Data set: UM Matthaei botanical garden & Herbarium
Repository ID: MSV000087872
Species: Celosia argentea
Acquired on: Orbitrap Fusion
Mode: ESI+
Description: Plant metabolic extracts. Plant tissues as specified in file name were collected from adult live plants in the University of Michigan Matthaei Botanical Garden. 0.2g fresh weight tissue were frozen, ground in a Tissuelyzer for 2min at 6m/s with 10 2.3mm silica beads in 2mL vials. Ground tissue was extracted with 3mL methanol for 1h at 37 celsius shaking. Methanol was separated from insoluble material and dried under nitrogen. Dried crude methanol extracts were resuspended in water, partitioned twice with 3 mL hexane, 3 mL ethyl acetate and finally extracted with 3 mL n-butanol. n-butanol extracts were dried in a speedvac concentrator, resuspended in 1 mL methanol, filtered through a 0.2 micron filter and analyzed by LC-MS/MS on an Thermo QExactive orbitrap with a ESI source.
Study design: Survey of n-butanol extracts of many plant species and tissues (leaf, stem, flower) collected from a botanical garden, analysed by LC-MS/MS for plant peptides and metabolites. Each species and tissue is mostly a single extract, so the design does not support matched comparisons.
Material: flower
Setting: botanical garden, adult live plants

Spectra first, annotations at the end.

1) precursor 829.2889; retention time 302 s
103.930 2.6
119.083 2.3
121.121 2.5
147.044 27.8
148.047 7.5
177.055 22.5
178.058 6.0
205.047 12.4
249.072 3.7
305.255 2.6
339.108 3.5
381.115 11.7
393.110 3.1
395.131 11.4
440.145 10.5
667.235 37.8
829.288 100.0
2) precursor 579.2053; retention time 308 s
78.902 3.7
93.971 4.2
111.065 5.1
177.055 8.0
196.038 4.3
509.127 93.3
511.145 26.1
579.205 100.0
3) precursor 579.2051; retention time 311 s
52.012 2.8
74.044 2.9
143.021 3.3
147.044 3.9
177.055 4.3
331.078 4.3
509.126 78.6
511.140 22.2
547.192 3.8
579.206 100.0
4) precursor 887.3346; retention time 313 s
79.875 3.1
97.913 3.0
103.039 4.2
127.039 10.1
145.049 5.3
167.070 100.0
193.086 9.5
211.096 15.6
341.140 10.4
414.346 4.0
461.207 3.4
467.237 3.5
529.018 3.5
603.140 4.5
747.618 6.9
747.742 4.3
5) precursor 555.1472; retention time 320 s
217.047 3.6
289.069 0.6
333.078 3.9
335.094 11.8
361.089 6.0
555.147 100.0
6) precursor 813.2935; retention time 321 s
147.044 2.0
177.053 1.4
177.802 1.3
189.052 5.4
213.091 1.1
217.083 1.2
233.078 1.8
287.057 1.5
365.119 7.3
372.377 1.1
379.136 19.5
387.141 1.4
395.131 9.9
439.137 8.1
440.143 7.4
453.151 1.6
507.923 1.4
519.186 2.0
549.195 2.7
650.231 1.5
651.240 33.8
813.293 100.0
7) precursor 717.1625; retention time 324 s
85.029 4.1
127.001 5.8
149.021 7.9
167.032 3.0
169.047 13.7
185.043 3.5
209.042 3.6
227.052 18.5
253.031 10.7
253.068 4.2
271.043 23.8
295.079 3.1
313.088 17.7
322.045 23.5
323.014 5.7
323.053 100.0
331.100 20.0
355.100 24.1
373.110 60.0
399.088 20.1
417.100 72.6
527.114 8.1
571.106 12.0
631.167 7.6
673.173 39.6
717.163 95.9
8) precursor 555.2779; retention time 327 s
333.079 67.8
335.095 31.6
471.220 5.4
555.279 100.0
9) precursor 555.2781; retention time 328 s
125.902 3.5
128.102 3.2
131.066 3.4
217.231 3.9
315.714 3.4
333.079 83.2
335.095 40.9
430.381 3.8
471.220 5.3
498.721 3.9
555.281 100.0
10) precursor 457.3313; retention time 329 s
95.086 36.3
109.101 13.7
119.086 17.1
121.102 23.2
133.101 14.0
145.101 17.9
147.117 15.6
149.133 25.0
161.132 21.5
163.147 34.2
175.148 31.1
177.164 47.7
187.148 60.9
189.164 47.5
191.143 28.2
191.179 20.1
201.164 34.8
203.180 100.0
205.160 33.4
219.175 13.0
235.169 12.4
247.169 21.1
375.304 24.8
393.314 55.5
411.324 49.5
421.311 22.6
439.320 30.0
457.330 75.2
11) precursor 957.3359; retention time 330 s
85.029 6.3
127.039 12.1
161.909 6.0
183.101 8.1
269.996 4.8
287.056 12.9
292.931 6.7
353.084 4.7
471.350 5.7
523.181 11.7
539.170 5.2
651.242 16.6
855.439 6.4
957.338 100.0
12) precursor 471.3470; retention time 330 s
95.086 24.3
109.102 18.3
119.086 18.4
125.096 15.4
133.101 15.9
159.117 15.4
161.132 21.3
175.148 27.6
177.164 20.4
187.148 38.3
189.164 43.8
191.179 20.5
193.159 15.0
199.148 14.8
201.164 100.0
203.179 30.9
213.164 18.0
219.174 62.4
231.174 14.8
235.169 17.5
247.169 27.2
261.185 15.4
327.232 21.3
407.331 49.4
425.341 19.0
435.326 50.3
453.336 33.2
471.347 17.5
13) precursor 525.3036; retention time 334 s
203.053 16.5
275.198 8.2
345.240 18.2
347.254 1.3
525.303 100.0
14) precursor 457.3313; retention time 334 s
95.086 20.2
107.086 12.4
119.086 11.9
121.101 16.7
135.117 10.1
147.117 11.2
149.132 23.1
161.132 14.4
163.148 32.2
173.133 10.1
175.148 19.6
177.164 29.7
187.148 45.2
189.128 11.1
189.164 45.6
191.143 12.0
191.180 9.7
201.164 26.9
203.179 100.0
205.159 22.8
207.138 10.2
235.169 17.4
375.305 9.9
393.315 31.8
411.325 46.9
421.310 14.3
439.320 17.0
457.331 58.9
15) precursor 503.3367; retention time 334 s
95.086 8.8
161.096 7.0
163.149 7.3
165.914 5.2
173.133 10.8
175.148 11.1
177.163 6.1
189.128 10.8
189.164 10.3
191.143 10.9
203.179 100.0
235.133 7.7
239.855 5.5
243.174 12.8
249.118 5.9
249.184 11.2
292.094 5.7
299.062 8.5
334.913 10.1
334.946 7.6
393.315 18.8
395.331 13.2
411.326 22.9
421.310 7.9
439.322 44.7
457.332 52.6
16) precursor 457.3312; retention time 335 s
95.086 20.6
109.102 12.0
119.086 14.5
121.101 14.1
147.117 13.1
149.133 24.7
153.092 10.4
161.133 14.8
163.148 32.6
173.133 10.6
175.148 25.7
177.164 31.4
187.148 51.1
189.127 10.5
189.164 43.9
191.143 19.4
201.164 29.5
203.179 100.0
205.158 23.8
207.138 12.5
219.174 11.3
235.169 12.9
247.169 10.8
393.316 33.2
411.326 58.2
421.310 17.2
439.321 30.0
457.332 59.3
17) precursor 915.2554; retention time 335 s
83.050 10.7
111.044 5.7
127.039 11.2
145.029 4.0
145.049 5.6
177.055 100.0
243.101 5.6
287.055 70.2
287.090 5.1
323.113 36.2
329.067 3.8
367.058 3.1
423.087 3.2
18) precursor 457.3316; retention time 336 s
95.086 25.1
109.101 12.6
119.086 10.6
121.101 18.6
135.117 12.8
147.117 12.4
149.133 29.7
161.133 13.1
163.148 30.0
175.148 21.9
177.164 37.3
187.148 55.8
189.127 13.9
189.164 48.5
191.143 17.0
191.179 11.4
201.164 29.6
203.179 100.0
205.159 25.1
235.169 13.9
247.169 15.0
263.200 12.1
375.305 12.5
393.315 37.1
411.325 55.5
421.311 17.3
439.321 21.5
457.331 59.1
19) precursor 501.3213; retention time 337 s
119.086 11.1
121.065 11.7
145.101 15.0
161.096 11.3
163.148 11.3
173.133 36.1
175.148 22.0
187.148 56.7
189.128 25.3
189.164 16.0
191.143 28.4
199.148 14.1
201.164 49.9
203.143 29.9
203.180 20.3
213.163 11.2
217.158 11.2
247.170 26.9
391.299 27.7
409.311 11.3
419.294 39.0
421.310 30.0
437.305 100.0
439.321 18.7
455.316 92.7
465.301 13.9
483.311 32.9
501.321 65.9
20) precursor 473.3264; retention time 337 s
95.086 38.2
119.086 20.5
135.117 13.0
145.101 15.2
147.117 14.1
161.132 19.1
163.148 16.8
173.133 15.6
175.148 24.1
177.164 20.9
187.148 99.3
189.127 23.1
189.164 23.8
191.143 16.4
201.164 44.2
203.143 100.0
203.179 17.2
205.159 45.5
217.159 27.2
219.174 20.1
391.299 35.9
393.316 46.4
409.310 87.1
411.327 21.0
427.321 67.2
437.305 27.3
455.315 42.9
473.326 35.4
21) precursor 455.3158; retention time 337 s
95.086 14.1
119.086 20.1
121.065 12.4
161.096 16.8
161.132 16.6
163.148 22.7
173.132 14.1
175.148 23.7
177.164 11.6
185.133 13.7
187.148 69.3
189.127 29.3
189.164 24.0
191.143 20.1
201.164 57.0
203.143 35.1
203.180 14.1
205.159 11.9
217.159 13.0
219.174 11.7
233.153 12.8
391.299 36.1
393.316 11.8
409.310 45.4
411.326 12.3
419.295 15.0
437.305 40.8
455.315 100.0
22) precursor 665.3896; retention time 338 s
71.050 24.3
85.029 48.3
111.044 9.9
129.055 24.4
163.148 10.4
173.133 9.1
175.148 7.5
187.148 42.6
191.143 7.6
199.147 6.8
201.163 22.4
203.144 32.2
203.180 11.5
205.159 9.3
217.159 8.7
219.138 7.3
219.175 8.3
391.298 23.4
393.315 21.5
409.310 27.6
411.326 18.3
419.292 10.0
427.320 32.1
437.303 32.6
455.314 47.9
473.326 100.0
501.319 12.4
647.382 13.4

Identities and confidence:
1 (829.2889): Ion C39H50NaO18+, likely [M+Na]+ of C39H50O18; structure open. Class: Lignan glycosides.
Assigned peaks: 829.288 precursor; 667.235 C33H40NaO13+; 440.145 C22H25NaO8+•; 395.131 C17H24NaO9+; 393.110 C24H18NaO4+; 381.115 C16H22NaO9+; 339.108 C16H19O8+; 205.047 C9H10NaO4+; 177.055 C10H9O3+; 147.044 C9H7O2+
Chance of each structure for C39H50O18 [M+Na]+: COc1cc(C2OCC3C(c4cc(OC)c(OC(CO)C(O)c5cc(OC)c(OC6OC(CO)C(O)C(O)C6O)c(OC)c5)c(OC)c4)OCC23)cc(OC)c1O 0.29; COc1cc(C(O)C(CO)Oc2c(OC)cc(C3OCC4C(c5cc(OC)c(OC6OC(CO)C(O)C(O)C6O)c(OC)c5)OCC34)cc2OC)cc(OC)c1O 0.07; COc1cc(C2OCC3C(c4cc(OC)c(OC(CO)C(O)c5ccc(OC)c(OC6OC(CO)C(O)C(O)C6O)c5OC)c(OC)c4)OCC23)cc(OC)c1O (in silico) 0.03; none of these 0.61
2 (579.2053): The ion is C26H36NaO13+. (p = 0.91).
Assigned peaks: 579.205 precursor; 509.127 C21H26NaO13+; 177.055 C10H9O3+
3 (579.2051): The ion is C26H36NaO13+.
Assigned peaks: 579.206 precursor; 509.126 C21H26NaO13+; 331.078 C15H16NaO7+; 177.055 C10H9O3+; 147.044 C9H7O2+
4 (887.3346): Unassigned.
5 (555.1472): Ion C26H28NaO12+, likely [M+Na]+ of C26H28O12; structure open.
Assigned peaks: 555.147 precursor; 361.089 C16H18NaO8+; 335.094 C11H20NaO10+; 333.078 C11H18NaO10+; 289.069 C13H14NaO6+; 217.047 C10H10NaO4+
Chance of each structure for C26H28O12 [M+Na]+: C=CC1C2=CCOC(=O)C2=COC1OC1OC2COC3OC(OC2C(O)C1O)C(=CC)C1=C3C(=O)OCC1 0.13; none of these 0.87
6 (813.2935): Ion C39H50NaO17+, likely [M+Na]+ of C39H50O17; structure open. Class: Lignan glycosides. (p = 0.97).
Assigned peaks: 813.293 precursor; 651.240 C33H40NaO12+; 519.186 C26H31O11+; 453.151 C23H26NaO8+; 440.143 C22H25NaO8+•; 439.137 C22H24NaO8+; 395.131 C17H24NaO9+; 387.141 C19H24NaO7+; 379.136 C17H24NaO8+; 233.078 C11H14NaO4+; 189.052 C9H10NaO3+; 177.053 C8H10NaO3+; 147.044 C9H7O2+
Chance of each structure for C39H50O17 [M+Na]+: COc1cc(C2OCC3C(c4cc(OC)c(OC(CO)Cc5cc(OC)c(OC6OC(CO)C(O)C(O)C6O)c(OC)c5)c(OC)c4)OCC23)cc(OC)c1O (in silico) 0.09; COc1cc(C2OCC3C(c4cc(OC)c(OC(CO)Cc5ccc(OC)c(OC6OC(CO)C(O)C(O)C6O)c5OC)c(OC)c4)OCC23)cc(OC)c1O (in silico) 0.06; COc1cc(C2OCC3C(c4cc(OC)c(OC(C)C(O)c5cc(OC)c(OC6OC(CO)C(O)C(O)C6O)c(OC)c5)c(OC)c4)OCC23)cc(OC)c1O (in silico) 0.04; none of these 0.81
7 (717.1625): Ion C31H34NaO18+, likely [M+Na]+ of C31H34O18; structure open. Class: Flavonoids.
Assigned peaks: 717.163 precursor; 673.173 C30H34NaO16+; 631.167 C30H31O15+; 571.106 C25H24NaO14+; 417.100 C15H22NaO12+; 373.110 C14H22NaO10+; 355.100 C14H20NaO9+; 331.100 C12H20NaO9+; 323.053 C16H12NaO6+; 322.045 C16H11NaO6+•; 271.043 C9H12NaO8+; 253.068 C10H14NaO6+; 253.031 C9H10NaO7+; 227.052 C8H12NaO6+; 169.047 C6H10NaO4+; 149.021 C6H6NaO3+; 127.001 C3H4NaO4+; 85.029 C4H5O2+
Chance of each structure for C31H34O18 [M+Na]+: COc1cc(O)c2c(=O)c(OC3OC(COC(=O)CC(=O)O)C(O)C(O)C3OC3OC(C)C(O)C(O)C3O)c(-c3ccc(O)cc3)oc2c1 (in silico) 0.05; COc1ccc(-c2oc3cc(O)cc(O)c3c(=O)c2OC2OC(COC(=O)CC(=O)O)C(O)C(O)C2OC2OC(C)C(O)C(O)C2O)cc1 (in silico) 0.05; none of these 0.90
8 (555.2779): Ion C26H44NaO11+, likely [M+Na]+ of C26H44O11; structure open. Class: Prenol lipids.
Assigned peaks: 555.279 precursor; 471.220 C21H36NaO10+; 335.095 C11H20NaO10+; 333.079 C11H18NaO10+
9 (555.2781): Ion C26H44NaO11+, likely [M+Na]+ of C26H44O11; structure open. Class: Prenol lipids.
Assigned peaks: 555.281 precursor; 471.220 C21H36NaO10+; 335.095 C11H20NaO10+; 333.079 C11H18NaO10+
10 (457.3313): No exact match. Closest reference: Maslinic acid, CC1(C)CCC2(C(=O)O)CCC3(C)C(=CCC4C5(C)CC(O)C(O)C(C)(C)C5CCC43C)C2C1 ([M+H]+ 473.3625), shifted by -16.0313 (-CH4). Formula C29H44O4, [M+H]+. The formula is firmer than the structure.
Assigned peaks: 457.330 precursor; 421.311 C29H41O2+; 393.314 C28H41O+; 375.304 C28H39+; 219.175 C15H23O+; 205.160 C14H21O+; 203.180 C15H23+; 201.164 C15H21+; 191.179 C14H23+; 191.143 C13H19O+; 189.164 C14H21+; 187.148 C14H19+; 177.164 C13H21+; 175.148 C13H19+; 163.147 C12H19+; 161.132 C12H17+; 149.133 C11H17+; 147.117 C11H15+; 145.101 C11H13+; 133.101 C10H13+; 121.102 C9H13+; 119.086 C9H11+; 109.101 C8H13+; 95.086 C7H11+
11 (957.3359): No confident match or formula.
12 (471.3470): The ion is C30H47O4+. Class: Prenol lipids.
Assigned peaks: 471.347 precursor; 453.336 C30H45O3+; 435.326 C30H43O2+; 425.341 C29H45O2+; 407.331 C29H43O+; 327.232 C22H31O2+; 261.185 C17H25O2+; 247.169 C16H23O2+; 235.169 C15H23O2+; 231.174 C16H23O+; 219.174 C15H23O+; 213.164 C16H21+; 203.179 C15H23+; 201.164 C15H21+; 199.148 C15H19+; 193.159 C13H21O+; 191.179 C14H23+; 189.164 C14H21+; 187.148 C14H19+; 177.164 C13H21+; 175.148 C13H19+; 161.132 C12H17+; 159.117 C12H15+; 133.101 C10H13+; 125.096 C8H13O+; 119.086 C9H11+; 109.102 C8H13+; 95.086 C7H11+
13 (525.3036): Ion C26H46NaO9+, likely [M+Na]+ of C26H46O9; structure open. Class: Prenol lipids.
Assigned peaks: 525.303 precursor; 345.240 C20H34NaO3+; 275.198 C16H28NaO2+; 203.053 C6H12NaO6+
14 (457.3313): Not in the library, but it fragments like Maslinic acid (CC1(C)CCC2(C(=O)O)CCC3(C)C(=CCC4C5(C)CC(O)C(O)C(C)(C)C5CCC43C)C2C1) offset by -16.0313 = -CH4. Likely C29H44O4, observed as [M+H]+. Treat the relationship as a lead only. Co-elutes with 15, which gives this ion as a fragment: possibly formed in the source.
Assigned peaks: 457.331 precursor; 421.310 C29H41O2+; 411.325 C28H43O2+; 393.315 C28H41O+; 375.305 C28H39+; 205.159 C14H21O+; 203.179 C15H23+; 201.164 C15H21+; 191.180 C14H23+; 191.143 C13H19O+; 189.164 C14H21+; 189.128 C13H17O+; 187.148 C14H19+; 177.164 C13H21+; 175.148 C13H19+; 173.133 C13H17+; 163.148 C12H19+; 161.132 C12H17+; 149.132 C11H17+; 147.117 C11H15+; 135.117 C10H15+; 121.101 C9H13+; 119.086 C9H11+; 107.086 C8H11+; 95.086 C7H11+
15 (503.3367): The ion is C30H47O6+.
Assigned peaks: 457.332 C29H45O4+; 439.322 C29H43O3+; 421.310 C29H41O2+; 411.326 C28H43O2+; 395.331 C28H43O+; 393.315 C28H41O+; 249.184 C16H25O2+; 243.174 C17H23O+; 235.133 C14H19O3+; 203.179 C15H23+; 191.143 C13H19O+; 189.164 C14H21+; 189.128 C13H17O+; 175.148 C13H19+; 173.133 C13H17+; 163.149 C12H19+; 161.096 C11H13O+; 95.086 C7H11+
16 (457.3312): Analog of Maslinic acid (CC1(C)CCC2(C(=O)O)CCC3(C)C(=CCC4C5(C)CC(O)C(O)C(C)(C)C5CCC43C)C2C1); mass difference -16.0313, -CH4. Likely C29H44O4, observed as [M+H]+. Treat the relationship as a lead only. Co-elutes with 15, which gives this ion as a fragment: possibly formed in the source.
Assigned peaks: 457.332 precursor; 439.321 C29H43O3+; 421.310 C29H41O2+; 411.326 C28H43O2+; 393.316 C28H41O+; 219.174 C15H23O+; 205.158 C14H21O+; 203.179 C15H23+; 201.164 C15H21+; 191.143 C13H19O+; 189.164 C14H21+; 189.127 C13H17O+; 187.148 C14H19+; 177.164 C13H21+; 175.148 C13H19+; 173.133 C13H17+; 163.148 C12H19+; 161.133 C12H17+; 149.133 C11H17+; 147.117 C11H15+; 121.101 C9H13+; 119.086 C9H11+; 109.102 C8H13+; 95.086 C7H11+
17 (915.2554): The ion is C43H47O22+.
Assigned peaks: 323.113 C16H19O7+; 287.055 C15H11O6+; 243.101 C15H15O3+; 177.055 C10H9O3+; 145.049 C6H9O4+; 145.029 C9H5O2+; 127.039 C6H7O3+; 111.044 C6H7O2+; 83.050 C5H7O+
18 (457.3316): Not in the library, but it fragments like Maslinic acid (CC1(C)CCC2(C(=O)O)CCC3(C)C(=CCC4C5(C)CC(O)C(O)C(C)(C)C5CCC43C)C2C1) offset by -16.0313 = -CH4. So [M+H]+ of C29H44O4. The scaffold is a hypothesis. Possibly an in-source product of 15.
Assigned peaks: 457.331 precursor; 421.311 C29H41O2+; 411.325 C28H43O2+; 393.315 C28H41O+; 375.305 C28H39+; 205.159 C14H21O+; 203.179 C15H23+; 201.164 C15H21+; 191.179 C14H23+; 191.143 C13H19O+; 189.164 C14H21+; 189.127 C13H17O+; 187.148 C14H19+; 177.164 C13H21+; 175.148 C13H19+; 163.148 C12H19+; 161.133 C12H17+; 149.133 C11H17+; 147.117 C11H15+; 135.117 C10H15+; 121.101 C9H13+; 119.086 C9H11+; 109.101 C8H13+; 95.086 C7H11+
19 (501.3213): The ion is C30H45O6+.
Assigned peaks: 501.321 precursor; 483.311 C30H43O5+; 465.301 C30H41O4+; 455.316 C29H43O4+; 439.321 C29H43O3+; 437.305 C29H41O3+; 421.310 C29H41O2+; 419.294 C29H39O2+; 409.311 C28H41O2+; 391.299 C28H39O+; 247.170 C16H23O2+; 217.158 C15H21O+; 213.163 C16H21+; 203.180 C15H23+; 203.143 C14H19O+; 201.164 C15H21+; 199.148 C15H19+; 191.143 C13H19O+; 189.164 C14H21+; 189.128 C13H17O+; 187.148 C14H19+; 175.148 C13H19+; 173.133 C13H17+; 163.148 C12H19+; 161.096 C11H13O+; 145.101 C11H13+; 121.065 C8H9O+; 119.086 C9H11+
20 (473.3264): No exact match. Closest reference: a known compound, C=C(C)C1CCC2(C(=O)O)CCC3(C)C(CCC4C5(C)CCC(=O)C(C)(C)C5C(O)CC43C)C12 ([M+H]+ 471.3469), shifted by +1.9793 (+O -CH2). So [M+H]+ of C29H44O5. The link is tentative. May be an in-source fragment of 22.
Assigned peaks: 473.326 precursor; 455.315 C29H43O4+; 437.305 C29H41O3+; 409.310 C28H41O2+; 391.299 C28H39O+; 219.174 C15H23O+; 217.159 C15H21O+; 205.159 C14H21O+; 203.179 C15H23+; 203.143 C14H19O+; 201.164 C15H21+; 191.143 C13H19O+; 189.164 C14H21+; 189.127 C13H17O+; 187.148 C14H19+; 177.164 C13H21+; 175.148 C13H19+; 173.133 C13H17+; 163.148 C12H19+; 161.132 C12H17+; 147.117 C11H15+; 145.101 C11H13+; 135.117 C10H15+; 119.086 C9H11+; 95.086 C7H11+
21 (455.3158): The ion is C29H43O4+.
Assigned peaks: 455.315 precursor; 437.305 C29H41O3+; 419.295 C29H39O2+; 411.326 C28H43O2+; 409.310 C28H41O2+; 393.316 C28H41O+; 391.299 C28H39O+; 233.153 C15H21O2+; 219.174 C15H23O+; 217.159 C15H21O+; 205.159 C14H21O+; 203.180 C15H23+; 203.143 C14H19O+; 201.164 C15H21+; 191.143 C13H19O+; 189.164 C14H21+; 189.127 C13H17O+; 187.148 C14H19+; 185.133 C14H17+; 177.164 C13H21+; 175.148 C13H19+; 173.132 C13H17+; 163.148 C12H19+; 161.132 C12H17+; 161.096 C11H13O+; 121.065 C8H9O+; 119.086 C9H11+; 95.086 C7H11+
22 (665.3896): Ion C36H57O11+, likely [M+H]+ of C36H56O11; structure open. Class: Prenol lipids. (p = 0.99).
Assigned peaks: 473.326 C29H45O5+; 427.320 C28H43O3+; 411.326 C28H43O2+; 409.310 C28H41O2+; 393.315 C28H41O+; 219.175 C15H23O+; 219.138 C14H19O2+; 217.159 C15H21O+; 205.159 C14H21O+; 203.180 C15H23+; 203.144 C14H19O+; 201.163 C15H21+; 191.143 C13H19O+; 187.148 C14H19+; 175.148 C13H19+; 173.133 C13H17+; 163.148 C12H19+; 129.055 C6H9O3+; 111.044 C6H7O2+; 85.029 C4H5O2+; 71.050 C4H7O+
